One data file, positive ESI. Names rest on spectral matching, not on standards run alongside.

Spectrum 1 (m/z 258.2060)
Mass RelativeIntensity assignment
240.195 100 C14H26NO2+
222.185 40 C14H24NO+
258.206 35 C14H28NO3+ precursor
241.199 12
95.086 7 C7H11+
81.070 6 C6H9+
223.188 6
70.065 3
C14H28NO3+; most likely C14H27NO3 as [M+H]+. No structure assigned. It comes off at 3.2 min.
Candidates for C14H27NO3 [M+H]+, with the chance of each: CC1NC(CCCCCCCC(=O)O)CCC1O, p=0.21; none of these, p=0.79

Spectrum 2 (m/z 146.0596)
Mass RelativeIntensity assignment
128.049 100 C9H6N+
146.060 32 C9H8NO+ precursor
129.047 15
101.039 6 C8H5+
Ion formula C9H8NO+; adduct and structure open. Class: Isoquinolines and derivatives. It comes off at 3.2 min.

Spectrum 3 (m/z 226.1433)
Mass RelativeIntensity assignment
109.101 100 C8H13+
121.101 59 C9H13+
81.070 27 C6H9+
163.111 24 C11H15O+
123.116 21 C9H15+
67.055 16 C5H7+
145.101 15 C11H13+
93.069 13 C7H9+
91.054 12 C7H7+
107.085 10 C8H11+
135.115 9 C10H15+
122.102 9
119.085 8 C9H11+
109.064 8 C7H9O+
105.070 8 C8H9+
131.084 7 C10H11+
76.039 6 C2H6NO2+
149.098 6
120.086 6
191.107 6 C12H15O2+
110.104 5
164.112 5
79.052 5
112.075 5 C6H10NO+
80.055 4
151.111 4
181.119 4
94.071 4
155.085 4
136.096 4
147.080 3
117.069 3
Ion formula C12H20NO3+; adduct and structure open. Class: Carboxylic acids and derivatives. It comes off at 3.2 min.

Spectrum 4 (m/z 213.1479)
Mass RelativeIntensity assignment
135.116 100 C10H15+
93.070 32 C7H9+
133.101 30 C10H13+
79.054 28 C6H7+
91.054 19 C7H7+
151.112 18 C10H15O+
105.070 17 C8H9+
107.086 15 C8H11+
131.085 14 C10H11+
97.065 14 C6H9O+
81.071 14 C6H9+
109.064 13 C7H9O+
122.059 10
147.117 9 C11H15+
123.067 9
95.048 8 C6H7O+
136.120 7
67.055 6 C5H7+
120.080 6
155.069 6 C8H11O3+
95.087 5 C7H11+
107.048 5 C7H7O+
109.101 5 C8H13+
83.050 5 C5H7O+
117.069 5 C9H9+
121.103 5
119.085 4 C9H11+
153.127 4 C10H17O+
108.045 4
125.057 4
166.118 4
195.117 4
Ion formula C12H21O3+; adduct and structure open. It comes off at 3.2 min.
Candidates for C12H20O3 [M+H]+, with the chance of each: Dihydrojasmonic Acid, CCCCCC1C(=O)CCC1CC(=O)O, p=0.19; none of these, p=0.81

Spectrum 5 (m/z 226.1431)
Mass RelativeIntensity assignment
109.101 100 C8H13+
167.069 26 C9H11O3+
81.070 25 C6H9+
91.054 10 C7H7+
123.117 10 C9H15+
119.084 9 C9H11+
67.055 9 C5H7+
107.085 8 C8H11+
79.055 6 C6H7+
133.102 6 C10H13+
105.070 6 C8H9+
110.103 6
123.041 5
109.063 5 C7H9O+
95.049 4
137.096 4
164.059 4
84.082 4
95.085 3
112.074 3
93.072 3
69.071 3
Ion formula C12H20NO3+; adduct and structure open. It comes off at 3.2 min.

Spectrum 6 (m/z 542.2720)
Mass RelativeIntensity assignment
236.112 100 C9H18NO6+
187.144 36 C9H19N2O2+
279.169 28 C15H23N2O3+
265.154 25 C14H21N2O3+
313.175 24 C15H25N2O5+
218.102 20 C9H16NO5+
199.144 18 C10H19N2O2+
349.196 18 C15H29N2O7+
200.091 17 C9H14NO4+
331.186 17 C15H27N2O6+
215.138 16 C10H19N2O3+
295.165 16 C15H23N2O4+
458.229 15 C24H32N3O6+
237.116 13
251.139 12 C13H19N2O3+
279.133 12 C14H19N2O4+
293.147 10
152.071 10 C8H10NO2+
86.097 9 C5H12N+
221.128 9 C12H17N2O2+
169.132 9 C9H17N2O+
269.150 8 C13H21N2O4+
166.086 8 C9H12NO2+
184.060 7 C8H10NO4+
227.139 7 C11H19N2O3+
197.128 6 C10H17N2O2+
350.201 6
377.191 6 C16H29N2O8+
261.124 6 C14H17N2O3+
297.147 6
117.054 6 C5H9O3+
211.143 6 C11H19N2O2+
156.067 6 C7H10NO3+
266.158 6
253.155 5 C13H21N2O3+
132.065 5 C5H10NO3+
C25H40N3O10+; most likely C25H39N3O10 as [M+H]+. No structure assigned. Class: Carboxylic acids and derivatives. It comes off at 3.3 min.
Candidates for C25H39N3O10 [M+H]+, with the chance of each: CC(C)CC(NC(=O)C(NCC(=O)C(O)C(O)C(O)CO)C(C)O)C(=O)NC(Cc1ccccc1)C(=O)O (in silico), p=0.15; CCC(C)C(NC(=O)C(NCC(=O)C(O)C(O)C(O)CO)C(C)O)C(=O)NC(Cc1ccccc1)C(=O)O (in silico), p=0.03; none of these, p=0.82

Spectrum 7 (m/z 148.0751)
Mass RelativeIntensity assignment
106.065 100 C7H8N+
130.065 84 C9H8N+
148.074 60 C9H10NO+ precursor
103.054 51 C8H7+
94.066 16 C6H8N+
120.079 12
77.040 9 C6H5+
107.067 9
118.064 8 C8H8N+
105.045 7
104.054 6
119.070 5
91.054 5
131.069 4
93.056 4
117.057 3
79.054 3
102.048 3
95.049 3
Formula C9H9NO, ion [M+H]+. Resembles Indole-3-carbinol (OCc1c[nH]c2ccccc12) but not peak for peak; possibly an isomer. Compound class: Indoles and derivatives. It comes off at 3.4 min.

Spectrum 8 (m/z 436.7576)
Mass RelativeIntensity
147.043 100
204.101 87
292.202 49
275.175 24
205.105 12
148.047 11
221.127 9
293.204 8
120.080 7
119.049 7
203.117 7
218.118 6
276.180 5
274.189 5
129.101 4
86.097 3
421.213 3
No annotation. It comes off at 3.5 min.

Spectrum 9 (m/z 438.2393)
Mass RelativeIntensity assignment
147.044 100 C9H7O2+
204.101 83 C12H14NO2+
292.201 40 C16H26N3O2+
275.175 20 C16H23N2O2+
148.047 13
205.104 11
438.237 10 C25H32N3O4+ precursor
225.090 10
221.127 9 C12H17N2O2+
120.080 7
203.117 7 C12H15N2O+
119.048 7 C8H7O+
293.204 6
276.177 5
274.194 4 C16H24N3O+
98.059 4
285.112 4
218.118 4
267.099 3
Level 3: C25H31N3O4 | [M+H]+ | Dicoumaroyl Spermidine or isomer | O=C(C=Cc1ccc(O)cc1)NCCCCNCCCNC(=O)C=Cc1ccc(O)cc1. Class: Benzenoids > Benzene and substituted derivatives. It comes off at 3.5 min.

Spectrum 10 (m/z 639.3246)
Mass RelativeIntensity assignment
236.112 100 C9H18NO6+
263.138 87 C14H19N2O3+
349.197 60
313.176 42 C15H25N2O5+
377.191 37
295.165 33 C15H23N2O4+
116.070 33 C5H10NO2+
331.186 30 C15H27N2O6+
323.160 28 C16H23N2O5+
265.154 26 C14H21N2O3+
218.102 23 C9H16NO5+
120.081 23 C8H10N+
341.170 21 C16H25N2O6+
293.149 21 C15H21N2O4+
524.260 17 C25H38N3O9+
279.134 17 C14H19N2O4+
470.227 15
359.181 15
264.141 15
251.139 14 C13H19N2O3+
215.139 13 C10H19N2O3+
440.218 13
350.200 12
237.116 12
187.145 11 C9H19N2O2+
269.149 10 C13H21N2O4+
200.091 10 C9H14NO4+
314.180 10
297.144 9 C14H21N2O5+
249.122 8 C13H17N2O3+
426.202 8
221.128 8 C12H17N2O2+
332.190 8
227.138 7 C11H19N2O3+
253.154 7 C13H21N2O3+
86.096 7 C5H12N+
C30H47N4O11+; most likely C30H46N4O11 as [M+H]+. No structure assigned. Class: Carboxylic acids and derivatives. It comes off at 3.5 min.
Candidates for C30H46N4O11 [M+H]+, with the chance of each: CC(C)CC(NC(=O)C(NCC(=O)C(O)C(O)C(O)CO)C(C)O)C(=O)NC(Cc1ccccc1)C(=O)N1CCCC1C(=O)O (in silico), p=0.09; CCC(C)C(NC(=O)C(NCC(=O)C(O)C(O)C(O)CO)C(C)O)C(=O)NC(Cc1ccccc1)C(=O)N1CCCC1C(=O)O (in silico), p=0.09; none of these, p=0.82

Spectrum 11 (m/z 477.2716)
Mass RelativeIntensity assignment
187.143 100 C9H19N2O2+
120.080 38 C8H10N+
116.070 30 C5H10NO2+
215.138 27 C10H19N2O3+
263.139 26 C14H19N2O3+
188.146 10
142.123 5 C8H16NO+
264.142 5
86.097 4 C5H12N+
121.083 4
101.071 4
C24H37N4O6+; most likely C24H36N4O6 as [M+H]+. No structure assigned. Class: Polypeptides. It comes off at 3.6 min.
Candidates for C24H36N4O6 [M+H]+, with the chance of each: CCC(C)C(NC(=O)C(N)C(C)O)C(=O)NC(Cc1ccccc1)C(=O)N1CCCC1C(=O)O (in silico), p=0.13; CC(C)CC(NC(=O)C(N)C(C)O)C(=O)NC(Cc1ccccc1)C(=O)N1CCCC1C(=O)O (in silico), p=0.08; none of these, p=0.79

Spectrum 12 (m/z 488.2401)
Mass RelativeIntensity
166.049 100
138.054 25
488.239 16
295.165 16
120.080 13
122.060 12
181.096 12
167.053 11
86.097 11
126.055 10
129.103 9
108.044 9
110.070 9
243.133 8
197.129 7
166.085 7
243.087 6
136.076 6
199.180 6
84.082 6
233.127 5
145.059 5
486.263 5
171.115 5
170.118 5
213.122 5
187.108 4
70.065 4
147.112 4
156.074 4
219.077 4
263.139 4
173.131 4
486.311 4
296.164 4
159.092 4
Unknown. It comes off at 3.7 min.

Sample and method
Organism or sample type: Mus musculus
Instrument: maXis
Preparation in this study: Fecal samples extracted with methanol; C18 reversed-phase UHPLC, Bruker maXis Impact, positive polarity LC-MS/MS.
Material: feces
Extract: methanol
Method: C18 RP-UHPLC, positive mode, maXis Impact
Dataset: SEED Mouse Fecal
